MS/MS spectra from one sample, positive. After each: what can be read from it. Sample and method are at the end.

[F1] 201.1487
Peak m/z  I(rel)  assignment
55.0552  0.13  C4H7+
67.0550  0.15  C5H7+
69.0707  0.12  C5H9+
71.0499  0.14  C4H7O+
73.0656  0.15  C4H9O+
79.0549  0.12  C6H7+
81.0706  0.92  C6H9+
83.0862  0.41  C6H11+
95.0861  0.90  C7H11+
97.1018  0.26
105.0704  0.20  C8H9+
107.0860  0.29  C8H11+
109.1017  0.10  C8H13+
121.1016  0.11  C9H13+
137.1327  1.00  C10H17+
147.1171  0.51  C11H15+
155.1434  0.13  C10H19O+
201.1491  0.50  precursor
Level 3: related to FA 12:2;O2, with -CO (-27.9949 Da). Ion C11H21O3+, neutral C11H20O3. The link is tentative. Eluted at 791 s.

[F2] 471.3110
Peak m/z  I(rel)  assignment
81.0706  0.64  C6H9+
95.0862  0.86  C7H11+
105.0706  0.47  C8H9+
107.0861  0.89  C8H11+
109.1018  0.54  C8H13+
119.0861  0.59  C9H11+
121.1017  0.69  C9H13+
133.1015  0.63  C10H13+
135.1172  0.42  C10H15+
145.1015  0.60  C11H13+
147.1172  0.73  C11H15+
149.1328  0.59  C11H17+
159.1173  0.71  C12H15+
161.1328  1.00  C12H17+
165.0915  0.70  C10H13O2+
173.1330  0.83  C13H17+
175.1488  0.54  C13H19+
187.1489  0.68  C14H19+
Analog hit: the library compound | CC1(C(=O)O)CCC2(C)CCC3(C)C(=C2C1)CC(=O)C1C2(C)CCC(=O)C(C)(C)C2CCC13C | [M+H]+ | delta +1.9793 | +O -CH2. So [M+H]+ of C29H42O5. The link is tentative. Eluted at 795 s.

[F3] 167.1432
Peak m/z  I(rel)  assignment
55.0552  0.10  C4H7+
67.0551  0.11  C5H7+
69.0707  0.36  C5H9+
71.0500  0.09  C4H7O+
79.0550  0.07  C6H7+
81.0706  0.27  C6H9+
83.0863  0.35  C6H11+
93.0705  0.33  C7H9+
95.0862  0.23  C7H11+
97.0654  0.14  C6H9O+
97.1018  0.08  C7H13+
107.0861  0.37  C8H11+
109.1017  0.19  C8H13+
111.0810  0.17  C7H11O+
121.1016  0.33  C9H13+
123.1173  0.14  C9H15+
149.1328  1.00  C11H17+
167.1434  0.93  precursor
Level 3: related to the [M+H-2H2O]+ ion of 12-Hydroxy lauric acid, O=C(O)CCCCCCCCCCCO, with -CH2 (-14.0157 Da). Ion formula C11H19O+. Eluted at 797 s.

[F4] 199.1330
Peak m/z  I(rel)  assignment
69.0708  0.87  C5H9+
81.0707  0.38  C6H9+
83.0863  0.45  C6H11+
85.0655  0.38  C5H9O+
93.0705  0.46  C7H9+
95.0862  0.41  C7H11+
97.0654  0.34  C6H9O+
97.1018  0.28  C7H13+
107.0861  0.47  C8H11+
111.1173  0.45  C8H15+
121.1017  0.91  C9H13+
123.0809  0.74
135.1172  1.00  C10H15+
139.1121  0.35  C9H15O+
153.1278  0.48  C10H17O+
163.1122  0.35
163.1483  0.34
181.1228  0.97
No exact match. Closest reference: FA 13:1;O2 ([M+H-H2O]+ 227.1642), shifted by -28.0313 (-C2H4). Ion formula C11H19O3+. The formula is firmer than the structure. Eluted at 799 s.

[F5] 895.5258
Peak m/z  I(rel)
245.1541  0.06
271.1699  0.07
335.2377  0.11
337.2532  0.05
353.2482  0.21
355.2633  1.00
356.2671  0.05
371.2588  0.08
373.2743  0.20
No annotation. Eluted at 802 s.

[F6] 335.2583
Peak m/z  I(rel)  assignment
85.0656  0.17  C5H9O+
95.0862  0.28  C7H11+
107.0861  0.25  C8H11+
111.0810  0.79  C7H11O+
119.0860  0.17  C9H11+
121.1016  0.21  C9H13+
135.1172  0.17  C10H15+
147.1172  0.30  C11H15+
159.1172  0.21  C12H15+
161.1328  0.25  C12H17+
173.1329  0.17  C13H17+
185.1330  0.16
209.1330  0.76
227.1434  0.68
271.2063  0.69  C19H27O+
281.2270  0.94  C21H29+
299.2375  1.00  C21H31O+
317.2210  0.44
Ion C21H35O3+, likely [M+H]+ of C21H34O3; structure open. Eluted at 803 s.
Chance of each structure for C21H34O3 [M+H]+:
CC(=O)C1CCC2C3CC(O)C4CC(O)CCC4(C)C3CCC12C (12%)
5alpha-pregnan-3alpha,11beta-diol-20-one, CC(=O)C1CCC2C3CCC4CC(O)CCC4(C)C3C(O)CC12C (11%)
3alpha,12alpha-Dihydroxy-5beta-pregnan-20-one, CC(=O)C1CCC2C3CCC4CC(O)CCC4(C)C3CC(O)C12C (4%)
other (73%)

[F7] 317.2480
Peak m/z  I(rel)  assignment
81.0707  0.11  C6H9+
95.0862  0.17  C7H11+
107.0862  0.18  C8H11+
109.1018  0.11  C8H13+
111.0810  0.60
119.0861  0.10  C9H11+
121.1016  0.13  C9H13+
135.1171  0.12  C10H15+
145.1016  0.13  C11H13+
147.1172  0.21  C11H15+
149.1329  0.10  C11H17+
159.1173  0.12  C12H15+
161.1330  0.15  C12H17+
173.1330  0.11  C13H17+
271.2064  0.27
281.2271  0.74  C21H29+
299.2376  1.00  C21H31O+
317.2507  0.44  precursor
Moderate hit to pregnenolone, CC(=O)C1CCC2C3CC=C4CC(O)CCC4(C)C3CCC12C; C21H32O2 as [M+H]+. The formula is firmer than the structure. Class: Steroids and steroid derivatives. Eluted at 804 s.

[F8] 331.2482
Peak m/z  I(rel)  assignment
72.0816  0.26
81.0706  0.35  C6H9+
93.0705  0.26  C7H9+
95.0862  0.38  C7H11+
97.0654  1.00  C6H9O+
107.0860  0.27  C8H11+
109.0653  0.56  C7H9O+
109.1017  0.29  C8H13+
121.1016  0.51  C9H13+
123.0809  0.23  C8H11O+
125.0965  0.21  C8H13O+
135.1172  0.51  C10H15+
139.1121  0.23  C9H15O+
153.1278  0.20  C10H17O+
259.2062  0.22  C18H27O+
267.2154  0.24
277.2171  0.76  C18H29O2+
313.2172  0.21
Ion C18H35O5+, likely [M+H]+ of C18H34O5; structure open. Eluted at 804 s.

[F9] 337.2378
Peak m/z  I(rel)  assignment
69.0708  0.60  C5H9+
81.0707  0.91  C6H9+
93.0706  0.57  C7H9+
95.0862  1.00  C7H11+
107.0861  0.96  C8H11+
109.0654  0.43  C7H9O+
109.1018  0.91  C8H13+
111.0810  0.48  C7H11O+
121.1017  0.83  C9H13+
123.0810  0.50  C8H11O+
123.1172  0.65  C9H15+
125.0965  0.43  C8H13O+
133.1015  0.41  C10H13+
135.0810  0.40  C9H11O+
135.1172  0.49  C10H15+
149.1331  0.43
153.0914  0.83  C9H13O2+
319.1909  0.45
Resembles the [M+H-H2O]+ spectrum of FA 18:3;O2 (m/z 293.2111); the precursor differs by +C2H4O. Ion formula C20H33O4+. The link is tentative. Eluted at 807 s.

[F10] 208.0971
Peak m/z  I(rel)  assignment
106.0293  0.07  C6H4NO+
107.0860  0.04  C8H11+
120.0813  0.03  C8H10N+
124.0398  0.09  C6H6NO2+
134.0966  0.06  C9H12N+
138.0551  0.04  C7H8NO2+
149.1328  0.10
150.1365  0.04
162.0550  0.03  C9H8NO2+
162.0916  0.09  C10H12NO+
180.1023  0.81  C10H14NO2+
190.0859  0.04
208.0973  1.00  precursor
Ion C11H14NO3+, likely [M+H]+ of C11H13NO3; structure open. Eluted at 807 s.

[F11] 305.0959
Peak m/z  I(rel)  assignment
81.0706  0.07  C6H9+
95.0862  0.09  C7H11+
109.1019  0.08  C8H13+
151.0757  0.52  C9H11O2+
163.0758  0.09  C10H11O2+
189.0908  0.13
202.1106  0.07
205.0800  0.26  C11H13N2S+
215.1188  0.15  C13H15N2O+
220.0795  0.24  C12H14NOS+
231.0589  0.24  C12H11N2OS+
233.0747  0.43  C12H13N2OS+
245.0747  0.28  C13H13N2OS+
259.0885  0.26
261.1062  0.84  C14H17N2OS+
269.1546  0.09
290.0729  0.13  C14H14N2O3S+•
305.0963  1.00  precursor
Ion C15H17N2O3S+, likely [M+H]+ of C15H16N2O3S; structure open. Eluted at 811 s.

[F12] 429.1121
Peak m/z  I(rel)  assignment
120.0812  0.16  C8H10N+
190.0325  0.07  C10H8NOS+
236.0379  1.00  C11H10NO3S+
328.1009  0.07  C18H18NO3S+
338.0852  0.08  C19H16NO3S+
355.1117  0.28  C19H19N2O3S+
383.1067  0.21  C20H19N2O4S+
Ion C21H21N2O6S+, likely [M+H]+ of C21H20N2O6S; structure open. Likely class: Carboxylic acids and derivatives. Eluted at 812 s.

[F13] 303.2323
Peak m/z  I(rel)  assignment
81.0707  0.27  C6H9+
93.0706  0.20  C7H9+
95.0862  0.58  C7H11+
97.0655  0.38  C6H9O+
99.0447  0.56  C5H7O2+
99.0810  0.27  C6H11O+
107.0861  0.31  C8H11+
109.1017  1.00  C8H13+
113.0602  0.23  C6H9O2+
121.1017  0.66  C9H13+
133.1015  0.19  C10H13+
135.1172  0.23  C10H15+
147.1172  0.24  C11H15+
149.1330  0.20  C11H17+
161.1328  0.29  C12H17+
219.1384  0.24  C14H19O2+
237.1491  0.36
303.2323  0.52  precursor
Composition C20H31O2+; not identified further. Eluted at 821 s.

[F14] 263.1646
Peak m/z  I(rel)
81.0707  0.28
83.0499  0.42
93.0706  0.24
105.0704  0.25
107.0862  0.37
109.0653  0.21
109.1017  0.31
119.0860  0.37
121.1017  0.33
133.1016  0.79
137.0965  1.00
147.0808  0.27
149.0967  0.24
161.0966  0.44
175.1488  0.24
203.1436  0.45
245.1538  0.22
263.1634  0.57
Unassigned. Eluted at 823 s.

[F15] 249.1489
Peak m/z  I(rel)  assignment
55.0552  0.11  C4H7+
79.0550  0.43  C6H7+
91.0549  0.11  C7H7+
93.0706  0.20  C7H9+
95.0862  0.12  C7H11+
97.1018  0.65  C7H13+
105.0705  0.52  C8H9+
107.0497  0.33  C7H7O+
107.0861  0.24  C8H11+
119.0860  0.18  C9H11+
123.0810  0.17  C8H11O+
133.1014  0.13  C10H13+
147.1171  0.19  C11H15+
151.0757  0.91  C9H11O2+
161.0965  0.24  C11H13O+
203.1438  0.17  C14H19O+
231.1384  1.00  C15H19O2+
249.1491  0.25  precursor
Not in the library, but it fragments like Helenine (C=C1C(=O)OC2CC3(C)CCCC(C)C3=CC12) offset by +15.9949 = +O. That gives C15H20O3 ([M+H]+). The link is tentative. Eluted at 825 s.

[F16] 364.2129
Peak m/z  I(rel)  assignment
91.0549  0.18  C7H7+
136.0760  0.05  C8H10NO+
151.0757  0.07  C9H11O2+
151.1121  0.06  C10H15O+
154.0866  0.05  C8H12NO2+
166.0866  0.64  C9H12NO2+
196.0973  0.06  C10H14NO3+
208.0974  1.00  C11H14NO3+
220.0976  0.06  C12H14NO3+
248.1287  0.24  C14H18NO3+
252.0506  0.05
259.1692  0.05
276.1965  0.09  C17H26NO2+
286.1814  0.05  C18H24NO2+
287.1646  0.06  C18H23O3+
304.1914  0.22  C18H26NO3+
318.2067  0.12  C19H28NO3+
346.2026  0.11  C20H28NO4+
Ion C20H30NO5+, likely [M+H]+ of C20H29NO5; structure open. Eluted at 834 s.

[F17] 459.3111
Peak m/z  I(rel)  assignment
81.0707  0.16  C6H9+
86.0971  0.15
95.0862  0.24  C7H11+
107.0860  0.18  C8H11+
109.1019  0.18  C8H13+
119.0860  0.17  C9H11+
149.0965  1.00  C10H13O+
159.1172  0.31  C12H15+
161.1328  0.22  C12H17+
163.1485  0.26  C12H19+
173.1330  0.19  C13H17+
177.1278  0.15  C12H17O+
185.1328  0.23  C14H17+
187.1486  0.22  C14H19+
199.1485  0.15  C15H19+
233.1542  0.16  C15H21O2+
395.2967  0.17  C27H39O2+
413.3071  0.15  C27H41O3+
Level 4: C28H43O5+. Eluted at 835 s.

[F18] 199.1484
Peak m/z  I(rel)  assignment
57.0345  0.14
67.0551  0.13  C5H7+
69.0707  0.40  C5H9+
81.0707  0.23  C6H9+
83.0862  0.21  C6H11+
85.0655  0.11
93.0705  0.11  C7H9+
95.0861  0.16  C7H11+
97.1018  0.13  C7H13+
107.0861  0.20  C8H11+
109.1017  0.15  C8H13+
111.1173  0.34  C8H15+
121.1015  0.25  C9H13+
123.0808  0.16
163.1484  0.26
171.1171  0.19  C13H15+
181.1592  0.13
199.1488  1.00  precursor
Composition C15H19+; not identified further. Eluted at 839 s.

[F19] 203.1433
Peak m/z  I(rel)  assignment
69.0706  0.13  C5H9+
81.0707  0.15  C6H9+
83.0862  0.08  C6H11+
93.0707  0.10  C7H9+
95.0861  0.15  C7H11+
105.0704  0.16  C8H9+
107.0861  0.12  C8H11+
109.1016  0.09  C8H13+
119.0859  0.09  C9H11+
121.1016  0.11  C9H13+
133.1016  0.14  C10H13+
143.0860  0.17  C11H11+
147.1173  0.08  C11H15+
159.1176  0.09  C12H15+
161.0966  0.14  C11H13O+
161.1333  0.12  C12H17+
185.1328  0.44  C14H17+
203.1435  1.00  precursor
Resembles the [M+H-H2O]+ spectrum of Sclareolide (CC1(C)CCCC2(C)C1CCC1(C)OC(=O)CC12, m/z 233.1900); the precursor differs by -C2H6. That gives C14H19O+. The formula is firmer than the structure. Eluted at 844 s.

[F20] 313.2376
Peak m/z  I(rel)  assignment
67.0551  0.29  C5H7+
71.0863  0.55  C5H11+
81.0706  0.36  C6H9+
93.0704  0.24  C7H9+
95.0861  0.33  C7H11+
99.0810  0.73  C6H11O+
107.0860  0.32  C8H11+
109.1016  0.37  C8H13+
121.1016  0.28  C9H13+
125.0964  0.23  C8H13O+
133.1015  0.27
135.1172  0.38  C10H15+
141.1276  1.00  C9H17O+
151.1121  0.23  C10H15O+
163.1121  0.26  C11H15O+
169.1226  0.45
277.2168  0.89  C18H29O2+
295.2273  0.62  C18H31O3+
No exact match. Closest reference: 8-hydroxy-8-(3-octyloxiran-2-yl)octanoic acid, CCCCCCCCC1OC1C(O)CCCCCCC(=O)O ([M+H-H2O]+ 297.2424), shifted by +15.9949 (+O). That gives C18H33O4+. The scaffold is a hypothesis. Eluted at 846 s.

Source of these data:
Sample origin: Mus musculus
Instrument: Q-Exactive
Study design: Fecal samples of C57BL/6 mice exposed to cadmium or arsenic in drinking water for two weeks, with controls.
Method: nanoLC Q-Exactive positive DDA
Time: 2 weeks exposure
Material: feces
Medium: drinking water
Strain: C57BL/6
Dataset: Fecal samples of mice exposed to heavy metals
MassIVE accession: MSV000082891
